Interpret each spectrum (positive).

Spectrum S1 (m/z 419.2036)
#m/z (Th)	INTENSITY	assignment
81.070	4	C6H9+
95.086	4
123.055	4
366.207	4
383.182	4
401.193	100	C21H30NaO6+ loss of H2O
402.193	13
419.202	73	C21H32NaO7+ (precursor)
Annotation: Ion C21H32NaO7+, likely [M+Na]+ of C21H32O7; structure open. Retention time: 4.9 min.

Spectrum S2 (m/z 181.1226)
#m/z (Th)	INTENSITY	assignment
81.070	9	C6H9+
93.070	10	C7H9+ loss of C4H8O2
95.086	7	C7H11+ loss of C4H6O2
107.086	13	C8H11+ loss of C3H6O2
121.101	22
135.081	7
135.117	21	C10H15+ loss of CH2O2
163.076	8
163.112	19	C11H15O+ loss of H2O
181.122	100	C11H17O2+ (precursor)
Annotation: Tentative: Dihydroactinidiolide (C11H16O2, [M+H]+), CC1(C)CCCC2(C)OC(=O)C=C12, or a close isomer. (Organoheterocyclic compounds > Benzofurans). Retention time: 4.6 min.

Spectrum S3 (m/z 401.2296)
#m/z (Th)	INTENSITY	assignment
177.052	6	C8H10NaO3+
247.167	73	C14H24NaO2+
248.170	8
401.231	100	C22H34NaO5+ (precursor)
Annotation: Ion C22H34NaO5+, likely [M+Na]+ of C22H34O5; structure open. Likely class: Prenol lipids. Retention time: 4.8 min.
Possible structures for C22H34O5 [M+Na]+ (probability): Tricycloalternarene 7b, COC1CCC2=C(CC3C(C(C)CCC(O)C(C)(C)O)=CCC3(C)O2)C1=O, p=0.09; Tricycloalternarene 7a, COC1CCC(=O)C2=C1OC1(C)CC=C(C(C)CCC(O)C(C)(C)O)C1C2, p=0.07; something else, p=0.84

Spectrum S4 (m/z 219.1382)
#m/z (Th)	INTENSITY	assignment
81.070	33	C6H9+
105.070	30	C8H9+
107.086	35	C8H11+
131.086	29	C10H11+ loss of C4H8O2
145.101	26	C11H13+ loss of C3H6O2
159.117	100	C12H15+ loss of C2H4O2
183.117	42	C14H15+ loss of 2 H2O
201.127	53	C14H17O+ loss of H2O
201.164	48
219.138	77	C14H19O2+ (precursor)
Annotation: The ion is C14H19O2+. Retention time: 4.8 min.

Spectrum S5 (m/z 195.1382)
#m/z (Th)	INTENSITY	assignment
67.054	63	C5H7+
81.034	39	C5H5O+
81.070	100	C6H9+
93.070	69	C7H9+
95.086	37	C7H11+
107.086	34	C8H11+ loss of C4H8O2
133.101	38
135.117	59	C10H15+ loss of C2H4O2
149.133	44	C11H17+ loss of CH2O2
195.138	52	C12H19O2+ (precursor)
Annotation: The ion is C12H19O2+. Retention time: 4.6 min.

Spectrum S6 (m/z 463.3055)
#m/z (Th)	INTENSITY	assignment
85.065	81	C5H9O+
113.060	73	C6H9O2+
256.134	42
285.185	51	C19H25O2+
292.154	65
294.170	54
297.221	38	C21H29O+
427.283	47	C27H39O4+ loss of 2 H2O
445.294	100	C27H41O5+ loss of H2O
463.305	82	C27H43O6+ (precursor)
Annotation: The ion is C27H43O6+. Likely class: Steroids and steroid derivatives. Retention time: 4.7 min.

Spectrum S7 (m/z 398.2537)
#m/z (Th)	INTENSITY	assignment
95.086	35	C7H11+
119.086	42	C9H11+
147.117	29	C11H15+
221.154	100	C14H21O2+
235.169	31	C15H23O2+
309.185	42	C21H25O2+ loss of H11NO4
327.195	75	C21H27O3+ loss of H9NO3
345.206	93	C21H29O4+ loss of 2 H2O + NH3
363.216	62	C21H31O5+ loss of H2O + NH3
381.227	30	C21H33O6+ loss of NH3
Annotation: Ion C21H36NO6+, likely [M+NH4]+ of C21H32O6; structure open. Retention time: 4.8 min.

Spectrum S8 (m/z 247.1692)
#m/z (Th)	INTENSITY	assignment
95.086	12	C7H11+
119.086	11	C9H11+
131.086	11	C10H11+
133.101	11
145.101	23	C11H13+
159.117	24	C12H15+ loss of C4H8O2
187.148	42	C14H19+ loss of C2H4O2
201.164	13	C15H21+ loss of CH2O2
229.159	16	C16H21O+ loss of H2O
247.169	100	C16H23O2+ (precursor)
Annotation: The ion is C16H23O2+. Retention time: 4.8 min.

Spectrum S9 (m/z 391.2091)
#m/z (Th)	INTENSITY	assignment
57.070	3
71.086	5	C5H11+
149.023	28	C8H5O3+
167.034	3	C8H7O4+
331.188	83	C18H28NaO4+ loss of C2H4O2
332.191	10
391.209	100	C20H32NaO6+ (precursor)
Annotation: Ion C20H32NaO6+, likely [M+Na]+ of C20H32O6; structure open. Retention time: 4.6 min.

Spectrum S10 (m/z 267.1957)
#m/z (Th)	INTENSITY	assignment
71.086	27	C5H11+
93.070	22	C7H9+
99.080	38	C6H11O+
117.070	21	C9H9+
133.101	29
135.081	25	C9H11O+
137.060	22
189.164	21
231.174	58	C16H23O+ loss of 2 H2O
249.185	100	C16H25O2+ loss of H2O
Annotation: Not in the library, but it fragments like FA 18:2;O offset by -30.0470 = -C2H6. That gives C16H26O3 ([M+H]+). The scaffold is a hypothesis. Retention time: 4.6 min.

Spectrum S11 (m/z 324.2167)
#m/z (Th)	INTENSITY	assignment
85.065	13	C5H9O+
109.065	35	C7H9O+
119.086	10	C9H11+
133.101	9
137.060	72	C8H9O2+
161.096	21	C11H13O+
271.169	9	C18H23O2+ loss of 2 H2O + NH3
289.180	13	C18H25O3+ loss of H2O + NH3
307.190	100	C18H27O4+ loss of NH3
308.194	11
Annotation: Ion C18H30NO4+, likely [M+NH4]+ of C18H26O4; structure open. Retention time: 4.8 min.

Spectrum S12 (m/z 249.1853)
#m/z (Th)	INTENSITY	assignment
81.070	20	C6H9+
93.070	17	C7H9+
95.086	19	C7H11+
107.086	23	C8H11+
109.101	14	C8H13+
121.101	24
135.117	21	C10H15+
147.117	16	C11H15+
231.174	13	C16H23O+ loss of H2O
249.185	100	C16H25O2+ (precursor)
Annotation: The ion is C16H25O2+. Retention time: 4.7 min.

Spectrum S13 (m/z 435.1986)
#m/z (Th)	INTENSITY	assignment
355.188	8	C20H28NaO4+ loss of CH4O4
371.183	6	C20H28NaO5+ loss of CH2O2 + H2O
380.185	9
381.190	4
398.197	7
399.177	30
400.181	5
416.208	5
417.188	100	C21H30NaO7+ loss of H2O
418.191	14
Annotation: Ion C21H32NaO8+, likely [M+Na]+ of C21H32O8; structure open. Retention time: 4.8 min.

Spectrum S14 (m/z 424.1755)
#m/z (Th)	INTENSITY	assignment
120.044	33	C7H6NO+
172.039	80	C10H6NO2+
175.075	34	C11H11O2+
190.050	94	C10H8NO3+
217.122	20	C14H17O2+
218.045	27	C11H8NO4+
233.117	16	C14H17O3+
364.118	11	C21H18NO5+ loss of C3H8O
406.165	30	C24H24NO5+ loss of H2O
424.175	100	C24H26NO6+ (precursor)
Annotation: Ion C24H26NO6+, likely [M+H]+ of C24H25NO6; structure open. Retention time: 4.7 min.

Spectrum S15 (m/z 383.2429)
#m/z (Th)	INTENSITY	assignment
81.070	46	C6H9+
95.086	95	C7H11+
107.086	38	C8H11+
109.101	48	C8H13+
221.153	42	C14H21O2+
223.169	49	C14H23O2+
237.185	98	C15H25O2+
311.200	83	C21H27O2+ loss of H8O4
329.211	100	C21H29O3+ loss of 3 H2O
347.221	74	C21H31O4+ loss of 2 H2O
Annotation: The ion is C21H35O6+. Retention time: 4.6 min.

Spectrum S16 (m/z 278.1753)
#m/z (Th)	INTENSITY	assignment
67.054	14	C5H7+
81.070	22	C6H9+
93.070	16	C7H9+
95.086	16	C7H11+
121.101	14
135.117	16	C10H15+
214.159	16	C15H20N+ loss of CH2O2 + H2O
242.154	100	C16H20NO+ loss of 2 H2O
260.165	83	C16H22NO2+ loss of H2O
278.175	43	C16H24NO3+ (precursor)
Annotation: The ion is C16H24NO3+. Retention time: 4.9 min.

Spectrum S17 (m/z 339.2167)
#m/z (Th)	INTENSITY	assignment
81.070	16	C6H9+
85.065	22	C5H9O+
93.070	15	C7H9+
109.065	49	C7H9O+
119.086	16	C9H11+
121.065	14	C8H9O+
133.101	14
137.060	100	C8H9O2+
161.096	37	C11H13O+
321.206	66	C19H29O4+ loss of H2O
Annotation: The ion is C19H31O5+. Retention time: 4.8 min.

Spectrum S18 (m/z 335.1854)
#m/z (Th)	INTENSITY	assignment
95.049	60	C6H7O+
121.101	51
123.044	84	C7H7O2+
163.112	100	C11H15O+
181.122	78	C11H17O2+
257.154	42	C17H21O2+ loss of C2H6O3
267.138	55	C18H19O2+ loss of CH8O3
285.149	58	C18H21O3+ loss of CH6O2
317.175	46	C19H25O4+ loss of H2O
335.185	75	C19H27O5+ (precursor)
Annotation: The ion is C19H27O5+. Retention time: 4.7 min.

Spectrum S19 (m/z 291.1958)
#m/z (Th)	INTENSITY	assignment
81.070	51	C6H9+
93.070	34	C7H9+
109.065	93	C7H9O+
119.086	27	C9H11+
121.101	32
137.060	100	C8H9O2+
145.101	29	C11H13+
161.132	65	C12H17+
273.185	74	C18H25O2+ loss of H2O
291.196	91	C18H27O3+ (precursor)
Annotation: The ion is C18H27O3+. Retention time: 4.6 min.

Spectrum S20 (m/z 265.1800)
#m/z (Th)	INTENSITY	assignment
81.070	6	C6H9+
93.070	6	C7H9+
95.086	6	C7H11+
99.044	100	C5H7O2+
119.086	6	C9H11+
121.101	5
145.101	6	C11H13+
201.164	6	C15H21+ loss of CH2O2 + H2O
247.169	22	C16H23O2+ loss of H2O
265.180	17	C16H25O3+ (precursor)
Annotation: The ion is C16H25O3+. Retention time: 4.7 min.

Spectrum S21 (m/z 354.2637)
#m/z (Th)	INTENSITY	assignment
71.049	15	C4H7O+
81.070	16	C6H9+
95.086	13	C7H11+
109.065	24	C7H9O+
121.101	15
135.117	18	C10H15+
137.060	48	C8H9O2+
273.185	21	C18H25O2+ loss of C2H11NO2
291.196	31	C18H27O3+ loss of C2H9NO
309.206	100	C18H29O4+ loss of C2H7N
Annotation: Tentative composition C20H36NO4+. Retention time: 4.7 min.

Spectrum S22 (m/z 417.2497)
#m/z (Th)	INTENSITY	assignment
58.065	30	C3H8N+
115.087	17	C5H11N2O+
134.096	100	C9H12N+
135.100	6
143.082	58	C6H11N2O2+
219.113	14	C12H15N2O2+
238.155	19	C12H20N3O2+
304.166	28	C16H22N3O3+
329.186	6	C19H25N2O3+ loss of C3H8N2O
417.250	11	C22H33N4O4+ (precursor)
Annotation: Ion C22H33N4O4+, likely [M+H]+ of C22H32N4O4; structure open. Likely class: Carboxylic acids and derivatives. Retention time: 4.6 min.
Possible structures for C22H32N4O4 [M+H]+ (probability): CC(C)CC1N=C(O)C(C)N(C)C(=O)CN=C(O)C(Cc2ccccc2)N(C)C1=O, p=0.14; CC(C)CC1NC(=O)C(Cc2ccccc2)N(C)C(=O)CNC(=O)C(C)N(C)C1=O (in silico), p=0.03; something else, p=0.83

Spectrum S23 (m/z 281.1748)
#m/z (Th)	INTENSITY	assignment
79.054	42	C6H7+
81.070	39	C6H9+
93.070	39	C7H9+
107.086	62	C8H11+
119.086	50	C9H11+
159.117	71	C12H15+
199.148	58	C15H19+ loss of CH6O4
217.159	68	C15H21O+ loss of CH2O2 + H2O
245.154	100	C16H21O2+ loss of 2 H2O
263.164	65	C16H23O3+ loss of H2O
Annotation: The ion is C16H25O4+. Retention time: 4.6 min.

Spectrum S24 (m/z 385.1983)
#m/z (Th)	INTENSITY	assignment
81.070	4	C6H9+
95.086	4	C7H11+
109.065	4	C7H9O+
121.101	3
137.060	6	C8H9O2+
163.037	10	C7H8NaO3+
245.151	32	C14H22NaO2+
246.155	4
309.206	6	C18H29O4+ loss of C3HNaO
385.199	100	C21H30NaO5+ (precursor)
Annotation: Ion C21H30NaO5+, likely [M+Na]+ of C21H30O5; structure open. Retention time: 4.7 min.

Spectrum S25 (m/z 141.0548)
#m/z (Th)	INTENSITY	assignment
55.018	9	C3H3O+ loss of C4H6O2
67.054	4	C5H7+ loss of C2H2O3
81.070	1
95.049	16	C6H7O+ loss of CH2O2
95.085	1
96.052	1
97.065	1	C6H9O+ loss of CO2
100.039	1
123.044	12	C7H7O2+ loss of H2O
141.055	100	C7H9O3+ (precursor)
Annotation: The ion is C7H9O3+. Retention time: 4.7 min.

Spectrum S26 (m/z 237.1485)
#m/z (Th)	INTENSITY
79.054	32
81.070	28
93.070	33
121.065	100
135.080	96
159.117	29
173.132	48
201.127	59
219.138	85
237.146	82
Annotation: Not annotated. Retention time: 4.7 min.

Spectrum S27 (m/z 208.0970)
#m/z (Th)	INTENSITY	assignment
55.055	29	C4H7+
101.060	65	C5H9O2+
108.044	100	C6H6NO+
120.081	37	C8H10N+ loss of C3H4O3
122.060	33	C7H8NO+ loss of C4H6O2
148.076	18	C9H10NO+ loss of C2H4O2
150.091	21	C9H12NO+ loss of C2H2O2
162.091	24	C10H12NO+ loss of CH2O2
180.102	65	C10H14NO2+ loss of CO
208.097	44	C11H14NO3+ (precursor)
Annotation: The ion is C11H14NO3+. Retention time: 4.7 min.
Possible structures (probability): 5-[2-formyl-5-(hydroxymethyl)pyrrol-1-yl]pentanoic acid, O=Cc1ccc(CO)n1CCCCC(=O)O as [M+H-H2O]+ (in silico), p=0.06; CC(C)C1C(=O)OCc2ccc(C=O)n21 as [M+H]+, p=0.06; CC(CC(=O)O)Cn1c(C=O)ccc1CO as [M+H-H2O]+ (in silico), p=0.03; something else, p=0.85

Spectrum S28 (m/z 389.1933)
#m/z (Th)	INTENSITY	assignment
109.065	2	C7H9O+
137.060	2	C8H9O2+
150.065	2
165.091	2	C10H13O2+
244.107	3
311.162	2	C18H24NaO3+ loss of C2H6O3
329.172	47	C18H26NaO4+ loss of C2H4O2
330.175	6
371.182	2	C20H28NaO5+ loss of H2O
389.193	100	C20H30NaO6+ (precursor)
Annotation: Ion C20H30NaO6+, likely [M+Na]+ of C20H30O6; structure open. Retention time: 4.8 min.
Possible structures for C20H30O6 [M+Na]+ (probability): CC=CC(CC1C(=O)C=CC1(O)CCCCCCCC(=O)O)OC(C)=O, p=0.19; CCC1=C(COC(C)=O)C(=O)C(C)(C=C(C)C(OC(C)=O)C(C)CC)O1, p=0.10; something else, p=0.71

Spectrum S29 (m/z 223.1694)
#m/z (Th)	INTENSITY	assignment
81.070	52	C6H9+
93.070	82	C7H9+
95.086	75	C7H11+
107.086	58	C8H11+
109.101	53	C8H13+
121.065	45	C8H9O+
163.148	92	C12H19+ loss of C2H4O2
187.148	100	C14H19+ loss of 2 H2O
205.159	93	C14H21O+ loss of H2O
223.169	61	C14H23O2+ (precursor)
Annotation: The ion is C14H23O2+. Retention time: 4.8 min.

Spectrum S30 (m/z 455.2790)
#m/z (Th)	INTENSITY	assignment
69.070	39	C5H9+
71.049	40	C4H7O+
81.070	24	C6H9+
83.086	23	C6H11+
97.065	59	C6H9O+
111.080	46	C7H11O+
189.091	53	C12H13O2+
195.138	24	C12H19O2+
437.269	73	C28H37O4+ loss of H2O
455.280	100	C28H39O5+ (precursor)
Annotation: The ion is C28H39O5+. Retention time: 4.7 min.

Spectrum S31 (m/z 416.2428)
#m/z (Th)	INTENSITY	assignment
130.050	50	C5H8NO3+
152.034	59	C7H6NO3+
173.132	42	C13H17+
188.055	100	C7H10NO5+
210.113	53	C11H16NO3+
229.195	40	C17H25+
370.238	61	C23H32NO3+ loss of CH2O2
398.230	46
399.178	44
416.241	41	C24H34NO5+ (precursor)
Annotation: Ion C24H34NO5+, likely [M+H]+ of C24H33NO5; structure open. Retention time: 4.9 min.

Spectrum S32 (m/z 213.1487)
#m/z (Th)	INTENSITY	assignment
71.086	74	C5H11+
79.054	33	C6H7+
81.070	16	C6H9+
93.070	19	C7H9+
99.081	100	C6H11O+
149.133	49	C11H17+ loss of CH2O2 + H2O
167.143	35	C11H19O+ loss of CH2O2
172.097	46
180.138	27
195.138	84	C12H19O2+ loss of H2O
Annotation: The ion is C12H21O3+. Retention time: 4.9 min.

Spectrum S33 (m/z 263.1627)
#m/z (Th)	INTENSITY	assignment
81.070	23	C6H9+
93.070	18	C7H9+
95.086	24	C7H11+
109.101	20	C8H13+
119.086	17	C9H11+
121.101	18
145.101	18	C11H13+
205.159	17	C14H21O+ loss of C2H2O2
245.154	26	C16H21O2+ loss of H2O
263.163	100	C16H23O3+ (precursor)
Annotation: The ion is C16H23O3+. Retention time: 4.9 min.

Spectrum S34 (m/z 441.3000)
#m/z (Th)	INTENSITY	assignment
71.049	69	C4H7O+
83.086	34	C6H11+
95.086	20	C7H11+
111.080	41	C7H11O+
114.055	20
171.080	49	C12H11O+
173.096	100	C12H13O+
187.112	33	C13H15O+
265.159	20	C19H21O+
293.188	23
Annotation: The ion is C28H41O4+. Likely class: Steroids and steroid derivatives. Retention time: 4.9 min.

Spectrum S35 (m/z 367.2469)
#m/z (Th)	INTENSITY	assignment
81.070	89	C6H9+
95.086	83	C7H11+
99.080	59	C6H11O+
107.086	56	C8H11+
109.101	73	C8H13+
119.086	60	C9H11+
121.101	45
133.101	48
331.226	43	C21H31O3+ loss of 2 H2O
367.248	100	C21H35O5+ (precursor)
Annotation: The ion is C21H35O5+. Retention time: 4.7 min.

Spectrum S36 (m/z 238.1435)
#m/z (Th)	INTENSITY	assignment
125.023	3
135.081	4
142.050	4
153.091	10	C9H13O2+ loss of C4H7NO
178.123	61	C11H16NO+ loss of C2H4O2
181.086	6	C10H13O3+ loss of C3H7N
197.081	3
198.113	100	C10H16NO3+ loss of C3H4
219.138	4
238.144	67	C13H20NO3+ (precursor)
Annotation: The ion is C13H20NO3+. Retention time: 4.8 min.

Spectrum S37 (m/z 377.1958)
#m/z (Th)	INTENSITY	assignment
119.086	95	C9H11+
145.101	51	C11H13+
147.117	48	C11H15+
175.148	43	C13H19+
203.143	55	C14H19O+
221.154	100	C14H21O2+
313.180	56	C20H25O3+ loss of CH2O2 + H2O
331.190	43	C20H27O4+ loss of CH2O2
341.175	62	C21H25O4+ loss of 2 H2O
359.185	95	C21H27O5+ loss of H2O
Annotation: The ion is C21H29O6+. Retention time: 4.8 min.

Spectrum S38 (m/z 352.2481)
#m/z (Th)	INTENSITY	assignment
85.065	7	C5H9O+
93.070	7	C7H9+
109.065	15	C7H9O+
119.086	9	C9H11+
133.101	8
137.060	41	C8H9O2+
161.096	12	C11H13O+
289.180	10	C18H25O3+ loss of C2H9NO
307.190	100	C18H27O4+ loss of C2H7N
308.194	12
Annotation: Ion C20H34NO4+, likely [M+NH4]+ of C20H30O4; structure open. Retention time: 4.8 min.

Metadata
Organism or sample type: Alternaria
Instrument: Q Exactive
Preparation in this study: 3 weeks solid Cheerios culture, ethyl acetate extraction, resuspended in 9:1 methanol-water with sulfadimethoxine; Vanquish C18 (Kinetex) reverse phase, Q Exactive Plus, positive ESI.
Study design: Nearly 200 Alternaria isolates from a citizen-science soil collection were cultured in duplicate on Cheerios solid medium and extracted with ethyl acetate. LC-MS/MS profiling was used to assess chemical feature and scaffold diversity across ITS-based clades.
Extract: ethyl acetate
Material: fungal culture extract
Time: 3 weeks
Method: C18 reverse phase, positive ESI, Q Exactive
Title: Chemical and Genetic Fungal Diversity
Keywords: LCMS, ALTERNARIA
